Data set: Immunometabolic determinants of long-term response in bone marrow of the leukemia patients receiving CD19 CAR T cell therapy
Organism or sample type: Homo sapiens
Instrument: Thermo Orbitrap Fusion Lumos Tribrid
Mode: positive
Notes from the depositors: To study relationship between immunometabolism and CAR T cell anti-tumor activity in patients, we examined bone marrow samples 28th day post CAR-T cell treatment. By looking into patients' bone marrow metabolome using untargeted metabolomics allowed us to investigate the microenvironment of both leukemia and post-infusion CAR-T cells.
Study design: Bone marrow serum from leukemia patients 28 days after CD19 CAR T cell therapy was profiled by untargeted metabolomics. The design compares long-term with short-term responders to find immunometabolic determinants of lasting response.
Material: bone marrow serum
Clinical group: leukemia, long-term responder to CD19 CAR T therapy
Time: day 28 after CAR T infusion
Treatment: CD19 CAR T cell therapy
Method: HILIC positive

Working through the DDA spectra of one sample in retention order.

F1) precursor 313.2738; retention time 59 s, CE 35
'57.0332','34' "C3H5O+"
'57.0696','100' "C4H9+"
'67.0539','15' "C5H7+"
'69.0695','18' "C5H9+"
'71.0852','47' "C5H11+"
'81.0695','23' "C6H9+"
'83.0852','16' "C6H11+"
'85.1008','22' "C6H13+"
'95.0852','39' "C7H11+"
'313.2734','38' "C19H37O3+ precursor"
Assignment: Ion formula C19H37O3+; adduct and structure open. Class: Glycerolipids.

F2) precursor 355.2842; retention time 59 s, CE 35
'55.0540','35' "C4H7+"
'57.0696','80' "C4H9+"
'67.0539','43' "C5H7+"
'69.0696','44' "C5H9+"
'71.0852','84' "C5H11+"
'81.0696','100' "C6H9+"
'83.0852','45' "C6H11+"
'95.0852','91' "C7H11+"
'97.1008','43' "C7H13+"
'109.1008','41' "C8H13+"
Assignment: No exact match. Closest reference: MG 18:1 ([M+H-H2O]+ 339.2894), shifted by +15.9949 (+O). (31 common, 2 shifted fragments) Ion formula C21H39O4+. Likely change: an extra oxygen (hydroxylated or oxidized form). The formula is firmer than the structure.

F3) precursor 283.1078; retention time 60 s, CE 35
'55.0176','18' "C3H3O+"
'67.0539','16' "C5H7+"
'198.0783','26' "C12H10N2O+•"
'212.0938','22' "C13H12N2O+•"
'213.1016','32' "C13H13N2O+ (C3H2O2 lost)"
'226.0733','33' "C13H10N2O2+•"
'240.0889','16' "C14H12N2O2+•"
'241.0967','100' "C14H13N2O2+ (C2H2O lost)"
'255.1122','19' "C15H15N2O2+ (CO lost)"
'283.1071','41' "C16H15N2O3+ precursor"
Assignment: Ion formula C16H15N2O3+; adduct and structure open.

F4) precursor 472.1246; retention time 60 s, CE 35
'127.0350','6' "C7H5F2+"
'155.0300','2'
'185.1071','6'
'197.0517','3'
'224.0628','100' "C10H8F2N3O+"
'264.0942','5' "C13H12F2N3O+"
Assignment: Ion formula C22H20F2N5O3S+; adduct and structure open. Another ion of the same compound would help confirm this.

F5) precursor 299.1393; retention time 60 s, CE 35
'120.0804','9' "C8H10N+ (C9H9NO3 lost)"
'197.1069','13' "C13H13N2+ (C4H6O3 lost)"
'198.1146','6' "C13H14N2+•"
'211.1225','20' "C14H15N2+ (C3H4O3 lost)"
'212.1302','20' "C14H16N2+•"
'225.1018','25' "C14H13N2O+ (C3H6O2 lost)"
'239.1174','16' "C15H15N2O+ (C2H4O2 lost)"
'240.1252','10' "C15H16N2O+•"
'271.1436','17' "C16H19N2O2+ (CO lost)"
'299.1385','100' "C17H19N2O3+ precursor"
Assignment: Ion formula C17H19N2O3+; adduct and structure open.

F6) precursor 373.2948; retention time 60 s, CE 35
'57.0696','66' "C4H9+"
'67.0539','45' "C5H7+"
'69.0696','53' "C5H9+"
'71.0852','73' "C5H11+"
'81.0695','100' "C6H9+"
'83.0852','47' "C6H11+"
'95.0852','95' "C7H11+"
'97.1008','53' "C7H13+"
'109.1008','49' "C8H13+"
'355.2836','52' "C21H39O4+ (H2O lost)"
Assignment: Ion formula C21H41O5+; adduct and structure open.

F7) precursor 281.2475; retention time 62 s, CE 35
'55.0540','81' "C4H7+"
'57.0696','59' "C4H9+"
'67.0539','57' "C5H7+"
'69.0696','87' "C5H9+"
'71.0852','35' "C5H11+"
'81.0695','100' "C6H9+"
'83.0852','66' "C6H11+ (C12H22O2 lost)"
'95.0852','87' "C7H11+ (C11H22O2 lost)"
'97.1008','45' "C7H13+ (C11H20O2 lost)"
'109.1008','44' "C8H13+ (C10H20O2 lost)"
Assignment: C18H32O2, seen as [M+H]+: FA 18:2. Compound class: fatty acid.

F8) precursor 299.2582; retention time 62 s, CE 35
'55.0540','44' "C4H7+"
'57.0696','100' "C4H9+"
'67.0539','44' "C5H7+"
'69.0696','51' "C5H9+"
'71.0852','66' "C5H11+"
'81.0696','86' "C6H9+"
'83.0852','44' "C6H11+"
'95.0852','76' "C7H11+"
'97.1008','35' "C7H13+"
'109.1008','29' "C8H13+ (C10H22O3 lost)"
Assignment: Ion formula C18H35O3+; adduct and structure open. Class: Fatty Acyls.

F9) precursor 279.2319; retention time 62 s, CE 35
'55.0540','14' "C4H7+"
'67.0539','84' "C5H7+"
'69.0696','13' "C5H9+"
'70.0397','17'
'79.0539','14' "C6H7+"
'81.0695','100' "C6H9+ (C12H22O2 lost)"
'93.0695','17' "C7H9+ (C11H22O2 lost)"
'95.0852','80' "C7H11+ (C11H20O2 lost)"
'109.1008','25' "C8H13+ (C10H18O2 lost)"
'123.1164','13' "C9H15+ (C9H16O2 lost)"
Assignment: Ion formula C18H31O2+; adduct and structure open. Class: Fatty Acyls.

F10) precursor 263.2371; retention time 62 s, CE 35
'55.0540','28' "C4H7+"
'67.0539','65' "C5H7+ (C13H24O lost)"
'81.0695','95' "C6H9+ (C12H22O lost)"
'88.0753','48'
'91.0539','34' "C7H7+ (C11H24O lost)"
'93.0695','42' "C7H9+ (C11H22O lost)"
'95.0852','100' "C7H11+ (C11H20O lost)"
'107.0851','28' "C8H11+ (C10H20O lost)"
'109.1008','43' "C8H13+ (C10H18O lost)"
'149.0956','91' "C10H13O+ (C8H18 lost)"
Assignment: Ion formula C18H31O+; adduct and structure open. Class: Fatty Acyls. May be an in-source fragment.

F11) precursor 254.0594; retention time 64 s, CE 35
'65.0382','14' "C5H5+ (C5H7N3O3S lost)"
'87.0436','6' "C4H7O2+ (C6H5N3OS lost)"
'92.0491','83' "C6H6N+ (C4H6N2O3S lost)"
'93.0568','24' "C6H7N+•"
'99.0547','24' "C4H7N2O+ (C6H5NO2S lost)"
'108.0439','100' "C6H6NO+ (C4H6N2O2S lost)"
'110.0596','11' "C6H8NO+ (C4H4N2O2S lost)"
'146.0710','5' "C8H8N3+ (C2H4O3S lost)"
'147.0786','9'
'156.0108','35' "C6H6NO2S+ (C4H6N2O lost)"
Assignment: C10H12N3O3S+; most likely C10H11N3O3S as [M+H]+. No structure assigned. Class: Benzene and substituted derivatives.

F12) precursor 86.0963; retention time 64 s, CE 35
'42.0336','1'
'58.0648','50' "C3H8N+ (C2H4 lost)"
'86.0960','100' "C5H12N+ precursor"
Assignment: Ion formula C5H12N+; adduct and structure open. May be an in-source fragment.
